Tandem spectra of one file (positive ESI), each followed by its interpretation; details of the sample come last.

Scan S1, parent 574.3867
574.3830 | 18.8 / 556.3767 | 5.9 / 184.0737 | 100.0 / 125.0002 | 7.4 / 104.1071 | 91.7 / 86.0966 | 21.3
[M+H]+ of LPC 22:3, C30H56NO7P (rule-based lipid annotation).
Peak assignments: 86.0966: C5H12N+; 104.1071: C5H14NO+; 125.0002: C2H6O4P+; 184.0737: C5H15NO4P+; 556.3767: C30H55NO6P+ (loss of H2O); 574.3830: C30H57NO7P+ precursor

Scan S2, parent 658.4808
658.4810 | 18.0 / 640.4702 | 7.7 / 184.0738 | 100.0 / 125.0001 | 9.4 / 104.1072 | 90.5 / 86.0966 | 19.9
Level 3: PC O-28:3 | C36H68NO7P | [M+H]+.
Peak assignments: 86.0966: C5H12N+; 104.1072: C5H14NO+; 125.0001: C2H6O4P+; 184.0738: C5H15NO4P+; 640.4702: C36H67NO6P+ (loss of H2O); 658.4810: C36H69NO7P+ precursor

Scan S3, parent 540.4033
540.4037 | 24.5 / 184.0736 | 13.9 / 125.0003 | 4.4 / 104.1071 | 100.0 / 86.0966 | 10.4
Composition C27H59NO7P+; not identified further. Likely class: Glycerophospholipids. (p = 1.00).
Peak assignments: 86.0966: C5H12N+; 104.1071: C5H14NO+; 125.0003: C2H6O4P+; 184.0736: C5H15NO4P+; 540.4037: C27H59NO7P+ precursor

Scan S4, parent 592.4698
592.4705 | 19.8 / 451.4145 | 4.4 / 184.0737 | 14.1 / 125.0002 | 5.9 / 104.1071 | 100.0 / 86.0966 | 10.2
[M+H]+ of LPC O-24:1, C32H66NO6P. (p = 0.95).
Peak assignments: 86.0966: C5H12N+; 104.1071: C5H14NO+; 125.0002: C2H6O4P+; 184.0737: C5H15NO4P+; 451.4145: C29H55O3+; 592.4705: C32H67NO6P+ precursor

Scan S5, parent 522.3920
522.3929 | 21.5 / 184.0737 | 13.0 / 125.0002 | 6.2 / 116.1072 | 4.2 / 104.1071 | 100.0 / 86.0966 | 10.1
[M+H]+ of LPC O-19:1, C27H56NO6P. (p = 0.95).
Peak assignments: 86.0966: C5H12N+; 104.1071: C5H14NO+; 116.1072: C6H14NO+; 125.0002: C2H6O4P+; 184.0737: C5H15NO4P+; 522.3929: C27H57NO6P+ precursor

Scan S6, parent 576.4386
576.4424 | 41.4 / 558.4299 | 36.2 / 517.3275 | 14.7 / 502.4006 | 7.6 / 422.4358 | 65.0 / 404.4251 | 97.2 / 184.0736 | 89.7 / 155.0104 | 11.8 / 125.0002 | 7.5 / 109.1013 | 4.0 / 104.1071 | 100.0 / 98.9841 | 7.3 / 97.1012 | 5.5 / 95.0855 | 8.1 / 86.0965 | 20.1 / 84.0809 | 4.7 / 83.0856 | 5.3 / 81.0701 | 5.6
Tentative composition C31H63NO6P+. (p = 0.56).
Peak assignments: 81.0701: C6H9+; 83.0856: C6H11+; 84.0809: C5H10N+; 86.0965: C5H12N+; 95.0855: C7H11+; 97.1012: C7H13+; 98.9841: H4O4P+; 104.1071: C5H14NO+; 109.1013: C8H13+; 125.0002: C2H6O4P+; 155.0104: C3H8O5P+; 184.0736: C5H15NO4P+; 404.4251: C28H54N+; 422.4358: C28H56NO+; 558.4299: C31H61NO5P+ (loss of H2O); 576.4424: C31H63NO6P+ precursor

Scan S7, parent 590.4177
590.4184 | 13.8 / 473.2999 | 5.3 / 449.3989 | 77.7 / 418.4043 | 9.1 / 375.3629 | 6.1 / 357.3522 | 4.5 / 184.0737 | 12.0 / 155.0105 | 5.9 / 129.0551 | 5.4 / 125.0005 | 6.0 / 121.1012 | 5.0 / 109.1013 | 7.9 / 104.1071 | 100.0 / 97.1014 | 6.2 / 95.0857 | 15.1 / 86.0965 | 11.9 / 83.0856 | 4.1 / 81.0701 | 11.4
Composition C31H61NO7P+; not identified further. Likely class: Glycerophospholipids. (p = 0.99).
Peak assignments: 81.0701: C6H9+; 83.0856: C6H11+; 86.0965: C5H12N+; 95.0857: C7H11+; 97.1014: C7H13+; 104.1071: C5H14NO+; 109.1013: C8H13+; 121.1012: C9H13+; 125.0005: C2H6O4P+; 129.0551: C6H9O3+; 155.0105: C3H8O5P+; 184.0737: C5H15NO4P+; 357.3522: C26H45+; 375.3629: C26H47O+; 418.4043: C28H52NO+; 449.3989: C29H53O3+; 590.4184: C31H61NO7P+ precursor

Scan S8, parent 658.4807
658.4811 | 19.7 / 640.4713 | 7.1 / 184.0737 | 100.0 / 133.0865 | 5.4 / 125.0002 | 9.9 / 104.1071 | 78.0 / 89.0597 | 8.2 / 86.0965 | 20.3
[M+H]+ of PC O-28:3, C36H68NO7P (rule-based lipid annotation).
Peak assignments: 86.0965: C5H12N+; 104.1071: C5H14NO+; 125.0002: C2H6O4P+; 184.0737: C5H15NO4P+; 640.4713: C36H67NO6P+ (loss of H2O); 658.4811: C36H69NO7P+ precursor

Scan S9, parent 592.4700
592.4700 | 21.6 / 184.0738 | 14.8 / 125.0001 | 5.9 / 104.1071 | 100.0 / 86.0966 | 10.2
[M+H]+ of LPC O-24:1, C32H66NO6P. (p = 0.95).
Peak assignments: 86.0966: C5H12N+; 104.1071: C5H14NO+; 125.0001: C2H6O4P+; 184.0738: C5H15NO4P+; 592.4700: C32H67NO6P+ precursor

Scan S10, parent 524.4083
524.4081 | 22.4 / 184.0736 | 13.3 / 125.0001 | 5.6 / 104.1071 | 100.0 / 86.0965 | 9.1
Composition C27H59NO6P+; not identified further. (p = 1.00).
Peak assignments: 86.0965: C5H12N+; 104.1071: C5H14NO+; 125.0001: C2H6O4P+; 184.0736: C5H15NO4P+; 524.4081: C27H59NO6P+ precursor

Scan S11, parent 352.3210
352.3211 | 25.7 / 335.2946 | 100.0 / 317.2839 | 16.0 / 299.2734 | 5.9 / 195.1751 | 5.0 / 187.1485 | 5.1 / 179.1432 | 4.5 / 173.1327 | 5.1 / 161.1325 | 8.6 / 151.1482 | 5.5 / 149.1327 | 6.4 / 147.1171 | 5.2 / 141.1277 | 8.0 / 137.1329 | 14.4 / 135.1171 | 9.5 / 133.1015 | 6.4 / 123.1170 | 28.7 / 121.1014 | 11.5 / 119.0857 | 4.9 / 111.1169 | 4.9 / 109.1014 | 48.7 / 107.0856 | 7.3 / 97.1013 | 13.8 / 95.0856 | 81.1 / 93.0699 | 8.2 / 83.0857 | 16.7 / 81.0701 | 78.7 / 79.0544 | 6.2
Composition C22H42NO2+; not identified further. (p = 1.00).
Peak assignments: 79.0544: C6H7+; 81.0701: C6H9+; 83.0857: C6H11+; 93.0699: C7H9+; 95.0856: C7H11+; 97.1013: C7H13+; 107.0856: C8H11+; 109.1014: C8H13+; 111.1169: C8H15+; 119.0857: C9H11+; 121.1014: C9H13+; 123.1170: C9H15+; 133.1015: C10H13+; 135.1171: C10H15+; 137.1329: C10H17+; 141.1277: C9H17O+; 147.1171: C11H15+; 149.1327: C11H17+; 151.1482: C11H19+; 161.1325: C12H17+; 173.1327: C13H17+; 179.1432: C12H19O+; 187.1485: C14H19+; 195.1751: C13H23O+; 299.2734: C22H35+ (loss of 2 H2O + NH3); 317.2839: C22H37O+ (loss of H2O + NH3); 335.2946: C22H39O2+ (loss of NH3); 352.3211: C22H42NO2+ precursor

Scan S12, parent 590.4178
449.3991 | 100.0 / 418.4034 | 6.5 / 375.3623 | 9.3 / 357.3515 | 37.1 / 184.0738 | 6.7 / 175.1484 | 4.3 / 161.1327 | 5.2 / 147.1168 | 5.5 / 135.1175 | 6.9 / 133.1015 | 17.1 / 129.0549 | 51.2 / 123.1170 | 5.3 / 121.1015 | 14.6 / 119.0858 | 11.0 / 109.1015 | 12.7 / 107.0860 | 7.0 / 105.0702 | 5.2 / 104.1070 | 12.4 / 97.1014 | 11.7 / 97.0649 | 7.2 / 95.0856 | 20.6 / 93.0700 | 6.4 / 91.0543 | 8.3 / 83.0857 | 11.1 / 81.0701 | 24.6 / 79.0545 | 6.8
Composition C31H61NO7P+; not identified further. Likely class: Glycerophospholipids. (p = 0.99).
Peak assignments: 79.0545: C6H7+; 81.0701: C6H9+; 83.0857: C6H11+; 91.0543: C7H7+; 93.0700: C7H9+; 95.0856: C7H11+; 97.0649: C6H9O+; 97.1014: C7H13+; 104.1070: C5H14NO+; 105.0702: C8H9+; 107.0860: C8H11+; 109.1015: C8H13+; 119.0858: C9H11+; 121.1015: C9H13+; 123.1170: C9H15+; 129.0549: C6H9O3+; 133.1015: C10H13+; 135.1175: C10H15+; 147.1168: C11H15+; 161.1327: C12H17+; 175.1484: C13H19+; 184.0738: C5H15NO4P+; 357.3515: C26H45+; 375.3623: C26H47O+; 449.3991: C29H53O3+

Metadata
Mass spectrometer: Q Exactive
Preparation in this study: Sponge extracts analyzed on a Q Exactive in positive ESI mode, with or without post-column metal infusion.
Sample metadata: method: positive mode, Fe/Cu/Zn infusion; material: sponge extract
Dataset: 06102022 QE pos-mode
Repository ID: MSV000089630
